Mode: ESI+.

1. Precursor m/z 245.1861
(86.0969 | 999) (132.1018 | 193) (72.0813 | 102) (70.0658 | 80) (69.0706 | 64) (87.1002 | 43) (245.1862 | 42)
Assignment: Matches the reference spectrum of H-Leu-Ile-OH. Formula C12H24N2O3, ion [M+H]+, structure CCC(C)C(NC(=O)C(N)CC(C)C)C(=O)O. Could also be Leucylleucine (CC(C)CC(N)C(O)=NC(CC(C)C)C(=O)O). Belongs to Organic acids and derivatives / Carboxylic acids and derivatives. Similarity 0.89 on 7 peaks. It comes off at 155 s.
Assigned peaks: 69.0706: C5H9+ (C7H16N2O3 lost) | 70.0658: C4H8N+ (C8H17NO3 lost) | 72.0813: C4H10N+ (C8H15NO3 lost) | 86.0969: C5H12N+ (C7H13NO3 lost) | 132.1018: C6H14NO2+ (C6H11NO lost) | 245.1862: C12H25N2O3+ precursor

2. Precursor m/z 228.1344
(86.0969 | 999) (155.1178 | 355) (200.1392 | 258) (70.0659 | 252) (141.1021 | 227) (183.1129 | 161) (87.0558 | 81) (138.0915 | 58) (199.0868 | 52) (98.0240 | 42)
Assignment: Best ion formula, uncertain: C10H18N3O3+. Another ion of the same compound would help confirm this. Estimated probability 0.66. It comes off at 157 s.
Assigned peaks: 70.0659: C4H8N+ (C6H10N2O3 lost) | 86.0969: C5H12N+ (C5H6N2O3 lost) | 87.0558: C3H7N2O+ (C7H11NO2 lost) | 98.0240: C4H4NO2+ (C6H14N2O lost) | 138.0915: C8H12NO+ (C2H6N2O2 lost) | 141.1021: C7H13N2O+ (C3H5NO2 lost) | 155.1178: C8H15N2O+ (C2H3NO2 lost) | 183.1129: C9H15N2O2+ (CH3NO lost) | 200.1392: C9H18N3O2+ (CO lost)

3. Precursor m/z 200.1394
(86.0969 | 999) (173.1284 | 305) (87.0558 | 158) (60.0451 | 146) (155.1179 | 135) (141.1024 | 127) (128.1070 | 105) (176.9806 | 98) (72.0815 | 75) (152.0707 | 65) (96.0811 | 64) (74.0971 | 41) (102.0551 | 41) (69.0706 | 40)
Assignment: Composition C9H18N3O2+; not identified further. Class: Carboxylic acids and derivatives. Estimated probability 0.95. It comes off at 157 s.
Assigned peaks: 60.0451: C2H6NO+ (C7H12N2O lost) | 69.0706: C5H9+ (C4H9N3O2 lost) | 72.0815: C4H10N+ (C5H8N2O2 lost) | 74.0971: C4H12N+ (C5H6N2O2 lost) | 86.0969: C5H12N+ (C4H6N2O2 lost) | 87.0558: C3H7N2O+ (C6H11NO lost) | 96.0811: C6H10N+ (C3H8N2O2 lost) | 102.0551: C4H8NO2+ (C5H10N2 lost) | 128.1070: C7H14NO+ (C2H4N2O lost) | 141.1024: C7H13N2O+ (C2H5NO lost) | 155.1179: C8H15N2O+ (CH3NO lost) | 173.1284: C8H17N2O2+ (HCN lost)

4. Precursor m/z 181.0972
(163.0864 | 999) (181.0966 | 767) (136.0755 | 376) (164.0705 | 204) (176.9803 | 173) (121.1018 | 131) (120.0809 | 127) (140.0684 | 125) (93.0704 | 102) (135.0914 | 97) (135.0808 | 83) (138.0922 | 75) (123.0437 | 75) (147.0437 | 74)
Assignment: Composition C9H13N2O2+; not identified further. Estimated probability 1.00. It comes off at 159 s.
Assigned peaks: 93.0704: C7H9+ (C2H4N2O2 lost) | 120.0809: C8H10N+ (CH3NO2 lost) | 123.0437: C7H7O2+ (C2H6N2 lost) | 135.0914: C8H11N2+ (CH2O2 lost) | 136.0755: C8H10NO+ (CH3NO lost) | 138.0922: C8H12NO+ (HNCO lost) | 163.0864: C9H11N2O+ (H2O lost) | 164.0705: C9H10NO2+ (NH3 lost) | 181.0966: C9H13N2O2+ precursor

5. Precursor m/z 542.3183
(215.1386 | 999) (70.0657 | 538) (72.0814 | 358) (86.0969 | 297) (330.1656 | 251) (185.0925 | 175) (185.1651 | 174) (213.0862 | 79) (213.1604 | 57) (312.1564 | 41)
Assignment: Likely formula C25H43N5O8 ([M+H]+, ion C25H44N5O8+). Class: Polypeptides. Estimated probability 0.99. It comes off at 161 s.
Ranked candidates for C25H43N5O8 [M+H]+: CCC(C)C(NC(=O)C(N)C(C)C)C(=O)NC(CC(=O)O)C(=O)N1CCCC1C(=O)NC(C(=O)O)C(C)C (in silico) (6%) | CC(C)CC(NC(=O)C(N)C(C)C)C(=O)NC(CC(=O)O)C(=O)N1CCCC1C(=O)NC(C(=O)O)C(C)C (in silico) (4%) | something else (90%)
Assigned peaks: 70.0657: C4H8N+ | 72.0814: C4H10N+ | 86.0969: C5H12N+ | 185.0925: C8H13N2O3+ | 185.1651: C10H21N2O+ | 213.1604: C11H21N2O2+ | 215.1386: C10H19N2O3+ | 312.1564: C14H22N3O5+ | 330.1656: C14H24N3O6+

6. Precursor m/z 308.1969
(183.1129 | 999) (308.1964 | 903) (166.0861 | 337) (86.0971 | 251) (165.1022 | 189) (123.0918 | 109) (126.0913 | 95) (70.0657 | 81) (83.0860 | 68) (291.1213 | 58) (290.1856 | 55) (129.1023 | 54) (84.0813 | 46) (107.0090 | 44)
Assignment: Best ion formula, uncertain: C16H26N3O3+. Estimated probability 0.66. It comes off at 165 s.
Assigned peaks: 70.0657: C4H8N+ | 83.0860: C6H11+ | 84.0813: C5H10N+ | 86.0971: C5H12N+ | 123.0918: C7H11N2+ (C9H15NO3 lost) | 126.0913: C7H12NO+ (C9H14N2O2 lost) | 129.1023: C6H13N2O+ (C10H13NO2 lost) | 165.1022: C9H13N2O+ (C7H13NO2 lost) | 166.0861: C9H12NO2+ (C7H14N2O lost) | 183.1129: C9H15N2O2+ (C7H11NO lost) | 290.1856: C16H24N3O2+ (H2O lost) | 308.1964: C16H26N3O3+ precursor

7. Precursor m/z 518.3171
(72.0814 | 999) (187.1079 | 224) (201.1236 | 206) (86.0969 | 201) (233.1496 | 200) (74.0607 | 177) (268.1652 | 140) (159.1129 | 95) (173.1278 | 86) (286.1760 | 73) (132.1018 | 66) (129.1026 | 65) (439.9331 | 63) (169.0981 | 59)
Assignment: Likely formula C23H43N5O8 ([M+H]+, ion C23H44N5O8+). Class: Carboxylic acids and derivatives. Estimated probability 0.98. It comes off at 175 s.
Assigned peaks: 72.0814: C4H10N+ | 74.0607: C3H8NO+ | 86.0969: C5H12N+ | 129.1026: C6H13N2O+ | 132.1018: C6H14NO2+ | 159.1129: C7H15N2O2+ | 169.0981: C8H13N2O2+ | 173.1278: C8H17N2O2+ | 187.1079: C8H15N2O3+ | 201.1236: C9H17N2O3+ | 233.1496: C10H21N2O4+ | 268.1652: C13H22N3O3+ | 286.1760: C13H24N3O4+

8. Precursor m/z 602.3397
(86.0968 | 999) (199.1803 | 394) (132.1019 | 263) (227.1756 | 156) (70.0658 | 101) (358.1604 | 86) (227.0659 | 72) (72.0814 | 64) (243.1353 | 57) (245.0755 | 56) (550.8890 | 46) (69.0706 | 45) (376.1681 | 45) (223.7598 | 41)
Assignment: Likely formula C27H47N5O10 ([M+H]+, ion C27H48N5O10+). Estimated probability 0.97. It comes off at 176 s.
Assigned peaks: 69.0706: C5H9+ | 70.0658: C4H8N+ | 72.0814: C4H10N+ | 86.0968: C5H12N+ | 132.1019: C6H14NO2+ | 199.1803: C11H23N2O+ | 227.0659: C9H11N2O5+ | 227.1756: C12H23N2O2+ | 358.1604: C15H24N3O7+ | 376.1681: C10H26N5O10+

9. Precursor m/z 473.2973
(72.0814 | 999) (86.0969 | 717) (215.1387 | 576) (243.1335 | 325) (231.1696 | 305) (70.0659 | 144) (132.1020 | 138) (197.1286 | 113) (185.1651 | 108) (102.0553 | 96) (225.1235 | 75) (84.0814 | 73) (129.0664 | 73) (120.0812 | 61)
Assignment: Likely formula C22H40N4O7 ([M+H]+, ion C22H41N4O7+). Estimated probability 0.98. It comes off at 183 s.
Assigned peaks: 70.0659: C4H8N+ | 72.0814: C4H10N+ | 84.0814: C5H10N+ | 86.0969: C5H12N+ | 102.0553: C4H8NO2+ | 120.0812: C8H10N+ | 129.0664: C5H9N2O2+ | 132.1020: C6H14NO2+ | 185.1651: C10H21N2O+ | 197.1286: C10H17N2O2+ | 215.1387: C10H19N2O3+ | 225.1235: C11H17N2O3+ | 243.1335: C11H19N2O4+

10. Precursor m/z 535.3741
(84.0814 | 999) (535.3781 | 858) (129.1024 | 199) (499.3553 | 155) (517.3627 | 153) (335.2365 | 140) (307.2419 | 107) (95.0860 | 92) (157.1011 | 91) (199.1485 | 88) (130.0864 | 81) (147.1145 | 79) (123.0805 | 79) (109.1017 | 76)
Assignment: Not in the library, but it fragments like Lys-bMCA (CC(CCC(=O)NC(CCCCN)C(=O)O)C1CCC2C3C(O)C(O)C4CC(O)CCC4(C)C3CCC12C) offset by -2.0157 = -H2. (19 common, 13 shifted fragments) Likely C30H50N2O6, observed as [M+H]+. The scaffold is a hypothesis. It comes off at 221 s.
Assigned peaks: 84.0814: C5H10N+ | 95.0860: C7H11+ | 109.1017: C8H13+ | 129.1024: C6H13N2O+ | 130.0864: C6H12NO2+ | 157.1011: C12H13+ | 199.1485: C15H19+ | 499.3553: C30H47N2O4+ (2 H2O lost) | 517.3627: C30H49N2O5+ (H2O lost) | 535.3781: C30H51N2O6+ precursor

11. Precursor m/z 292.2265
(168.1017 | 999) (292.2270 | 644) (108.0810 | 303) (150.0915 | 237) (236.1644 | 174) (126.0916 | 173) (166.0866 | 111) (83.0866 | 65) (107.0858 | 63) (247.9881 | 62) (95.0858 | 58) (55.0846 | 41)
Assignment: Composition C18H30NO2+; not identified further. Estimated probability 0.99. It comes off at 265 s.
Assigned peaks: 83.0866: C6H11+ | 95.0858: C7H11+ (C11H19NO2 lost) | 107.0858: C8H11+ (C10H19NO2 lost) | 108.0810: C7H10N+ (C11H20O2 lost) | 126.0916: C7H12NO+ (C11H18O lost) | 150.0915: C9H12NO+ (C9H18O lost) | 166.0866: C9H12NO2+ (C9H18 lost) | 168.1017: C9H14NO2+ (C9H16 lost) | 236.1644: C14H22NO2+ (C4H8 lost) | 292.2270: C18H30NO2+ precursor

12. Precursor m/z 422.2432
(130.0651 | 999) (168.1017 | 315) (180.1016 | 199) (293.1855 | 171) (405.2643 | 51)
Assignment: Likely formula C25H31N3O3 ([M+H]+, ion C25H32N3O3+). Estimated probability 0.90. It comes off at 293 s.
Assigned peaks: 130.0651: C9H8N+ | 168.1017: C9H14NO2+ | 180.1016: C10H14NO2+ | 293.1855: C16H25N2O3+ (C9H7N lost)

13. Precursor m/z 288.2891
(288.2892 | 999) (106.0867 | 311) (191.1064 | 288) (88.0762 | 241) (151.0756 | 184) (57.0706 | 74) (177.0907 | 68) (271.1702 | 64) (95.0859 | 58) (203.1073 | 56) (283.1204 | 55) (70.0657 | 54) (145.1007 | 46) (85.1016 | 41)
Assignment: Best ion formula, uncertain: C17H38NO2+. Estimated probability 0.90. It comes off at 314 s.
Ranked candidates for C17H34O2 [M+NH4]+: Methyl hexadecanoate, CCCCCCCCCCCCCCCC(=O)OC (30%) | FA 17:0, CCCCCCCCCCCCCCCCC(=O)O (19%) | something else (51%)
Assigned peaks: 57.0706: C4H9+ | 70.0657: C4H8N+ | 85.1016: C6H13+ | 88.0762: C4H10NO+ | 95.0859: C7H11+ (C10H27NO2 lost) | 106.0867: C4H12NO2+ (C13H26 lost) | 288.2892: C17H38NO2+ precursor

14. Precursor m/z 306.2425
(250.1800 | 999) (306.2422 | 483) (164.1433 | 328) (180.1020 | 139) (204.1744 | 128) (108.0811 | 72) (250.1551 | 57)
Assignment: Composition C19H32NO2+; not identified further. Estimated probability 0.99. It comes off at 368 s.
Assigned peaks: 108.0811: C7H10N+ (C12H22O2 lost) | 164.1433: C11H18N+ (C8H14O2 lost) | 180.1020: C10H14NO2+ (C9H18 lost) | 204.1744: C14H22N+ (C5H10O2 lost) | 250.1800: C15H24NO2+ (C4H8 lost) | 306.2422: C19H32NO2+ precursor

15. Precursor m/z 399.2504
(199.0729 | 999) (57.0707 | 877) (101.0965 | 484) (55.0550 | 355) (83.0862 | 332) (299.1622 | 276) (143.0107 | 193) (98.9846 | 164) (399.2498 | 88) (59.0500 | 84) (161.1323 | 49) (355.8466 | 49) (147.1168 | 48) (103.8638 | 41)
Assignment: Composition C18H40O7P+; not identified further. Class: Organic phosphoric acids and derivatives. Estimated probability 1.00. It comes off at 392 s.
Assigned peaks: 55.0550: C4H7+ | 57.0707: C4H9+ | 59.0500: C3H7O+ | 83.0862: C6H11+ | 98.9846: H4O4P+ | 101.0965: C6H13O+ | 143.0107: C2H8O5P+ | 147.1168: C11H15+ | 161.1323: C12H17+ | 199.0729: C6H16O5P+ | 299.1622: C12H28O6P+ (C6H12O lost) | 399.2498: C18H40O7P+ precursor

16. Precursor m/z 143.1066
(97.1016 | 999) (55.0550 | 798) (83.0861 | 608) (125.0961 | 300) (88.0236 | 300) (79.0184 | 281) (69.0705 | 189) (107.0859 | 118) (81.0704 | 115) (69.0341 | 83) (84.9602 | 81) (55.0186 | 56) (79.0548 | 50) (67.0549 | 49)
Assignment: Likely formula C8H14O2 ([M+H]+, ion C8H15O2+). Estimated probability 0.95. It comes off at 417 s.
Ranked candidates for C8H14O2 [M+H]+: CCCC1CCCC(=O)O1 (26%) | gamma-Octanolactone, CCCCC1CCC(=O)O1 (13%) | 6,6-dimethyloxepan-2-one, CC1(C)CCCC(=O)OC1 (3%) | something else (58%)
Assigned peaks: 55.0186: C3H3O+ (C5H12O lost) | 55.0550: C4H7+ (C4H8O2 lost) | 67.0549: C5H7+ (C3H8O2 lost) | 69.0341: C4H5O+ (C4H10O lost) | 69.0705: C5H9+ (C3H6O2 lost) | 79.0548: C6H7+ (C2H8O2 lost) | 81.0704: C6H9+ (C2H6O2 lost) | 83.0861: C6H11+ (C2H4O2 lost) | 97.1016: C7H13+ (CH2O2 lost) | 107.0859: C8H11+ (2 H2O lost) | 125.0961: C8H13O+ (H2O lost)

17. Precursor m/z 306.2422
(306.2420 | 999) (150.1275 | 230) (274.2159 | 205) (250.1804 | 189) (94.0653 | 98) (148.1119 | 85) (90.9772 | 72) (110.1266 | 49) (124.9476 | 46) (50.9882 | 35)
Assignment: Composition C19H32NO2+; not identified further. Estimated probability 0.99. It comes off at 455 s.
Assigned peaks: 94.0653: C6H8N+ | 148.1119: C10H14N+ (C9H18O2 lost) | 150.1275: C10H16N+ (C9H16O2 lost) | 250.1804: C15H24NO2+ (C4H8 lost) | 274.2159: C18H28NO+ (CH4O lost) | 306.2420: C19H32NO2+ precursor

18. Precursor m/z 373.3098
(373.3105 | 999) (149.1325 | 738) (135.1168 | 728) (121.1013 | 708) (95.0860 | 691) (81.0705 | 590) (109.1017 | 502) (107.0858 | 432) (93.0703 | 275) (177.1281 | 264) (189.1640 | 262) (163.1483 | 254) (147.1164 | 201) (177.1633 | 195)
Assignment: Composition C25H41O2+; not identified further. Class: Steroids and steroid derivatives. Estimated probability 1.00. It comes off at 473 s.
Ranked candidates: COC(=O)CCC(C)C1CCC2C3CCC4CC(O)CCC4(C)C3CCC12C as [M+H-H2O]+ (38%) | COC(=O)CCC(C)C1CCC2C3CCC4CCCCC4(C)C3=CCC12C as [M+H]+ (7%) | COC(=O)CCC(C)C1CCC2C3CCC4CCC(O)CC4(C)C3CCC12C as [M+H-H2O]+ (3%) | CC(CCC(=O)OCO)C1CCC2C3CCC4CCCCC4(C)C3CCC12C as [M+H-H2O]+ (3%) | COC(=O)CCC(C)C1CCC2C3CCC4(O)CCCCC4(C)C3CCC12C as [M+H-H2O]+ (3%) | something else (46%)
Assigned peaks: 81.0705: C6H9+ | 93.0703: C7H9+ | 95.0860: C7H11+ | 107.0858: C8H11+ | 109.1017: C8H13+ | 121.1013: C9H13+ | 135.1168: C10H15+ | 147.1164: C11H15+ | 149.1325: C11H17+ | 163.1483: C12H19+ | 177.1281: C12H17O+ (C13H24O lost) | 177.1633: C13H21+ (C12H20O2 lost) | 189.1640: C14H21+ (C11H20O2 lost) | 373.3105: C25H41O2+ precursor

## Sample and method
Source: Rattus norvegicus
Mass spectrometer: Q Exactive
Preparation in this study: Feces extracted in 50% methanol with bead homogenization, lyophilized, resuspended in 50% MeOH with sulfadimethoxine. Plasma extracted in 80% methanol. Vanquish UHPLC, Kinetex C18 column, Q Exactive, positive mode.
Strain: Sprague Dawley
Time: time point 3
Sleep: sleep deprivation
Treatment: prebiotic diet (GOS and polydextrose)
Latitude and longitude as deposited: 42.06 N, 87.67 W
Material: feces
Extract: methanol-water methanol-water (1:1)
Method: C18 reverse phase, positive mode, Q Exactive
Project: ONR Primary - Stool and Plasma
